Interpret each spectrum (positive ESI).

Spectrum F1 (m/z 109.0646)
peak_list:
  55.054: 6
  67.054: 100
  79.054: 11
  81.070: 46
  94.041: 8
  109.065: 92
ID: The ion is C7H9O+. It comes off at 12.7 min.
Fragment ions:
  m/z 109.065 precursor
  m/z 81.070 C6H9+ loss of CO
  m/z 79.054 C6H7+ loss of CH2O
  m/z 67.054 C5H7+ loss of C2H2O
  m/z 55.054 C4H7+ loss of C3H2O

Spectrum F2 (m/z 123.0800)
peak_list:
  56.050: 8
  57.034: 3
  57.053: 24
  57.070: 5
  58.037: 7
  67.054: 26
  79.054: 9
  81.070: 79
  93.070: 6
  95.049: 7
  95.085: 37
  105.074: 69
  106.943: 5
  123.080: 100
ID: Ion C8H11O+, likely [M+H]+ of C8H10O; structure open. Class: Phenols. It comes off at 12.8 min.
Fragment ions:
  m/z 123.080 precursor
  m/z 95.085 C7H11+ loss of CO
  m/z 95.049 C6H7O+ loss of C2H4
  m/z 93.070 C7H9+ loss of CH2O
  m/z 81.070 C6H9+ loss of C2H2O
  m/z 79.054 C6H7+ loss of C2H4O
  m/z 67.054 C5H7+ loss of C3H4O
  m/z 57.070 C4H9+ loss of C4H2O
  m/z 57.034 C3H5O+ loss of C5H6
Candidates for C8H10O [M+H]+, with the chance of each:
  3,4-Xylenol, Cc1ccc(O)cc1C, p=0.06
  2-Methylbenzyl alcohol, Cc1ccccc1CO, p=0.04
  2,4-dimethylphenol, Cc1ccc(O)c(C)c1, p=0.04
  4-Ethylphenol, CCc1ccc(O)cc1, p=0.04
  2,6-Xylenol, Cc1cccc(C)c1O, p=0.04
  other, p=0.78

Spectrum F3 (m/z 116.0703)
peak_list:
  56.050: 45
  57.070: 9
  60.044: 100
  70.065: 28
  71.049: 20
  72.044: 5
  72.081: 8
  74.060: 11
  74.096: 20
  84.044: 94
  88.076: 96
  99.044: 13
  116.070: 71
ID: Ion C5H10NO2+, likely [M+H]+ of C5H9NO2; structure open. It comes off at 12.8 min.
Fragment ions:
  m/z 116.070 precursor
  m/z 99.044 C5H7O2+ loss of NH3
  m/z 88.076 C4H10NO+ loss of CO
  m/z 84.044 C4H6NO+ loss of CH4O
  m/z 74.060 C3H8NO+ loss of C2H2O
  m/z 72.081 C4H10N+ loss of CO2
  m/z 72.044 C3H6NO+ loss of C2H4O
  m/z 71.049 C4H7O+ loss of CH3NO
  m/z 70.065 C4H8N+ loss of CH2O2
  m/z 60.044 C2H6NO+ loss of C3H4O
  m/z 57.070 C4H9+ loss of CHNO2
  m/z 56.050 C3H6N+ loss of C2H4O2

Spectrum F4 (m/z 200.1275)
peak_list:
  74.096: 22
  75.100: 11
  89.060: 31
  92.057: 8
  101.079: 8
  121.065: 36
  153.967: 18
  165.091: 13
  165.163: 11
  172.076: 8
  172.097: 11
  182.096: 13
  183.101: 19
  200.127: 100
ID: The ion is C10H18NO3+. Class: Phenol ethers. It comes off at 12.8 min.
Fragment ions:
  m/z 200.127 precursor
  m/z 183.101 C10H15O3+ loss of NH3
  m/z 172.097 C8H14NO3+ loss of C2H4
  m/z 165.091 C10H13O2+ loss of H2O + NH3
  m/z 121.065 C8H9O+ loss of C2H9NO2
  m/z 89.060 C4H9O2+

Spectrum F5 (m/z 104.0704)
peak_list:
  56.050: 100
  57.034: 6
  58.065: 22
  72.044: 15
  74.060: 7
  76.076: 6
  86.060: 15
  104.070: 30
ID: The ion is C4H10NO2+. It comes off at 12.8 min.
Fragment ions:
  m/z 104.070 precursor
  m/z 86.060 C4H8NO+ loss of H2O
  m/z 76.076 C3H10NO+ loss of CO
  m/z 74.060 C3H8NO+ loss of CH2O
  m/z 72.044 C3H6NO+ loss of CH4O
  m/z 58.065 C3H8N+ loss of CH2O2
  m/z 57.034 C3H5O+ loss of CH5NO
  m/z 56.050 C3H6N+ loss of CH4O2

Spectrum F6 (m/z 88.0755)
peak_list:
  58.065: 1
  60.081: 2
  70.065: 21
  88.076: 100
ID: Ion C4H10NO+, likely [M+H]+ of C4H9NO; structure open. It comes off at 12.8 min.
Fragment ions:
  m/z 88.076 precursor
  m/z 70.065 C4H8N+ loss of H2O
  m/z 60.081 C3H10N+ loss of CO
  m/z 58.065 C3H8N+ loss of CH2O
Candidates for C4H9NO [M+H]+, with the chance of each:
  2-(1-Aziridinyl)ethanol, OCCN1CC1, p=0.18
  (1-methylaziridin-2-yl)methanol, CN1CC1CO, p=0.09
  2-(methylamino)prop-2-en-1-ol, C=C(CO)NC, p=0.08
  other, p=0.65

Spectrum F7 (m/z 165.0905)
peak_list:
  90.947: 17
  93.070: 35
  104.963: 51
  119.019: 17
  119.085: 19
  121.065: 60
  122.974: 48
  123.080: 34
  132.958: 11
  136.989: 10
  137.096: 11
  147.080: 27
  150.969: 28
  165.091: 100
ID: The ion is C10H13O2+. It comes off at 12.8 min.
Fragment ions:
  m/z 165.091 precursor
  m/z 147.080 C10H11O+ loss of H2O
  m/z 137.096 C9H13O+ loss of CO
  m/z 123.080 C8H11O+ loss of C2H2O
  m/z 121.065 C8H9O+ loss of C2H4O
  m/z 119.085 C9H11+ loss of CH2O2
  m/z 93.070 C7H9+ loss of C3H4O2

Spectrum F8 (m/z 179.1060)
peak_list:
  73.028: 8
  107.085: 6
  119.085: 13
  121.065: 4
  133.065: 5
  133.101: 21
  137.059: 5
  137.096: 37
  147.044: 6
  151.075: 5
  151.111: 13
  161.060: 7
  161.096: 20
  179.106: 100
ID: The ion is C11H15O2+. Class: Organooxygen compounds. It comes off at 12.8 min.
Fragment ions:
  m/z 179.106 precursor
  m/z 161.096 C11H13O+ loss of H2O
  m/z 151.111 C10H15O+ loss of CO
  m/z 151.075 C9H11O2+ loss of C2H4
  m/z 137.096 C9H13O+ loss of C2H2O
  m/z 137.059 C8H9O2+ loss of C3H6
  m/z 133.101 C10H13+ loss of CH2O2
  m/z 133.065 C9H9O+ loss of C2H6O
  m/z 121.065 C8H9O+ loss of C3H6O
  m/z 119.085 C9H11+ loss of C2H4O2
  m/z 107.085 C8H11+ loss of C3H4O2
  m/z 73.028 C3H5O2+

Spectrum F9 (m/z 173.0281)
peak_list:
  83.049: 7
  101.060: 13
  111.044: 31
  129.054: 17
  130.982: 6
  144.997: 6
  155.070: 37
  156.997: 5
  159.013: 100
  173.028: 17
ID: Unknown. It comes off at 12.8 min.

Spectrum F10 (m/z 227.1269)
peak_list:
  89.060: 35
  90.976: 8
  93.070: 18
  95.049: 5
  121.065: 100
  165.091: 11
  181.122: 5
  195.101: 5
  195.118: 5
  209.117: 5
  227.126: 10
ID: Ion formula probably C12H19O4+. It comes off at 12.8 min.
Fragment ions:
  m/z 227.126 precursor
  m/z 209.117 C12H17O3+ loss of H2O
  m/z 195.101 C11H15O3+ loss of CH4O
  m/z 181.122 C11H17O2+ loss of CH2O2
  m/z 165.091 C10H13O2+ loss of C2H6O2
  m/z 121.065 C8H9O+
  m/z 95.049 C6H7O+
  m/z 93.070 C7H9+
  m/z 89.060 C4H9O2+

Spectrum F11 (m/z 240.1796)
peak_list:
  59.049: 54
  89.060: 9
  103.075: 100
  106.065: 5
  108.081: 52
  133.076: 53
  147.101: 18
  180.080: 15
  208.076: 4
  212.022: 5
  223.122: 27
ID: The ion is C10H26NO5+. Class: Organooxygen compounds. It comes off at 12.8 min.
Fragment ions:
  m/z 147.101 C7H15O3+ loss of C3H11NO2
  m/z 103.075 C5H11O2+
  m/z 89.060 C4H9O2+
  m/z 59.049 C3H7O+

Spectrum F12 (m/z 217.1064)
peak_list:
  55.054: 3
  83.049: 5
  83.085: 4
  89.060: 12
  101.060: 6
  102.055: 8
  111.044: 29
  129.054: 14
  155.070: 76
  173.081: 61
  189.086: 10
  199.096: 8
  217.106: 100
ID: The ion is C10H17O5+. It comes off at 12.9 min.
Fragment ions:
  m/z 217.106 precursor
  m/z 199.096 C10H15O4+ loss of H2O
  m/z 173.081 C8H13O4+ loss of C2H4O
  m/z 155.070 C8H11O3+ loss of C2H6O2
  m/z 129.054 C6H9O3+ loss of C4H8O2
  m/z 111.044 C6H7O2+
  m/z 101.060 C5H9O2+
  m/z 89.060 C4H9O2+
  m/z 83.085 C6H11+
  m/z 83.049 C5H7O+
  m/z 55.054 C4H7+

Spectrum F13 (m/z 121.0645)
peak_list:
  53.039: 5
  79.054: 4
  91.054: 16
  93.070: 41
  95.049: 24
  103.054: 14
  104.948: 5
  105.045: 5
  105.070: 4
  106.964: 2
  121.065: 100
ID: The ion is C8H9O+. It comes off at 12.9 min.
Fragment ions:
  m/z 121.065 precursor
  m/z 103.054 C8H7+ loss of H2O
  m/z 95.049 C6H7O+ loss of C2H2
  m/z 93.070 C7H9+ loss of CO
  m/z 91.054 C7H7+ loss of CH2O
  m/z 79.054 C6H7+ loss of C2H2O
  m/z 53.039 C4H5+ loss of C4H4O

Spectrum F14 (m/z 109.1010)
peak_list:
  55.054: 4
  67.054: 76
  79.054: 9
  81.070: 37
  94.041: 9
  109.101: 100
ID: The ion is C8H13+. It comes off at 12.9 min.
Fragment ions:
  m/z 109.101 precursor
  m/z 81.070 C6H9+ loss of C2H4
  m/z 79.054 C6H7+ loss of C2H6
  m/z 67.054 C5H7+ loss of C3H6
  m/z 55.054 C4H7+ loss of C4H6

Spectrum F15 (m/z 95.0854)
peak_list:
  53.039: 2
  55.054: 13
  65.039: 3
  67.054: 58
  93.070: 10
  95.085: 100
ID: The ion is C7H11+. It comes off at 12.9 min.
Fragment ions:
  m/z 95.085 precursor
  m/z 67.054 C5H7+ loss of C2H4
  m/z 65.039 C5H5+ loss of C2H6
  m/z 55.054 C4H7+ loss of C3H4
  m/z 53.039 C4H5+ loss of C3H6

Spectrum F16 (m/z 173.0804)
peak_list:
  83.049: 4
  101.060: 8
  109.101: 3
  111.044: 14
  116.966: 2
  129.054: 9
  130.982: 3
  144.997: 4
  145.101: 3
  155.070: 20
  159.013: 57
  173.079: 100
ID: Unknown. It comes off at 12.9 min.

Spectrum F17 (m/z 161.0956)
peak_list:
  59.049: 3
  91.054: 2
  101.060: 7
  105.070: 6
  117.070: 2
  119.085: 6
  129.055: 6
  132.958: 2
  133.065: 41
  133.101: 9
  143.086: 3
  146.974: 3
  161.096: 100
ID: The ion is C11H13O+. It comes off at 12.9 min.
Fragment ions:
  m/z 161.096 precursor
  m/z 143.086 C11H11+ loss of H2O
  m/z 133.101 C10H13+ loss of CO
  m/z 133.065 C9H9O+ loss of C2H4
  m/z 119.085 C9H11+ loss of C2H2O
  m/z 117.070 C9H9+ loss of C2H4O
  m/z 105.070 C8H9+ loss of C3H4O
  m/z 91.054 C7H7+ loss of C4H6O
  m/z 59.049 C3H7O+

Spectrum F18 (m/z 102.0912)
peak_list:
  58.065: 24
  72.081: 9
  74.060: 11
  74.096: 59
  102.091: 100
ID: The ion is C5H12NO+. It comes off at 12.9 min.
Fragment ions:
  m/z 102.091 precursor
  m/z 74.096 C4H12N+ loss of CO
  m/z 74.060 C3H8NO+ loss of C2H4
  m/z 72.081 C4H10N+ loss of CH2O
  m/z 58.065 C3H8N+ loss of C2H4O

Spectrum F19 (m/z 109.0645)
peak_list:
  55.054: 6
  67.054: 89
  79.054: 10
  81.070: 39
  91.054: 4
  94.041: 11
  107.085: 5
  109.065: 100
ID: The ion is C7H9O+. It comes off at 13.0 min.
Fragment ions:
  m/z 109.065 precursor
  m/z 94.041 C6H6O+•
  m/z 91.054 C7H7+ loss of H2O
  m/z 81.070 C6H9+ loss of CO
  m/z 79.054 C6H7+ loss of CH2O
  m/z 67.054 C5H7+ loss of C2H2O
  m/z 55.054 C4H7+ loss of C3H2O

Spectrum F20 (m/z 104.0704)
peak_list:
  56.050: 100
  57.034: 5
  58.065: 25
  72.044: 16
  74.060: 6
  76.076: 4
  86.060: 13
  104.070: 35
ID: The ion is C4H10NO2+. It comes off at 13.0 min.
Fragment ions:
  m/z 104.070 precursor
  m/z 86.060 C4H8NO+ loss of H2O
  m/z 76.076 C3H10NO+ loss of CO
  m/z 74.060 C3H8NO+ loss of CH2O
  m/z 72.044 C3H6NO+ loss of CH4O
  m/z 58.065 C3H8N+ loss of CH2O2
  m/z 57.034 C3H5O+ loss of CH5NO
  m/z 56.050 C3H6N+ loss of CH4O2

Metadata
Instrument: Q Exactive HF
This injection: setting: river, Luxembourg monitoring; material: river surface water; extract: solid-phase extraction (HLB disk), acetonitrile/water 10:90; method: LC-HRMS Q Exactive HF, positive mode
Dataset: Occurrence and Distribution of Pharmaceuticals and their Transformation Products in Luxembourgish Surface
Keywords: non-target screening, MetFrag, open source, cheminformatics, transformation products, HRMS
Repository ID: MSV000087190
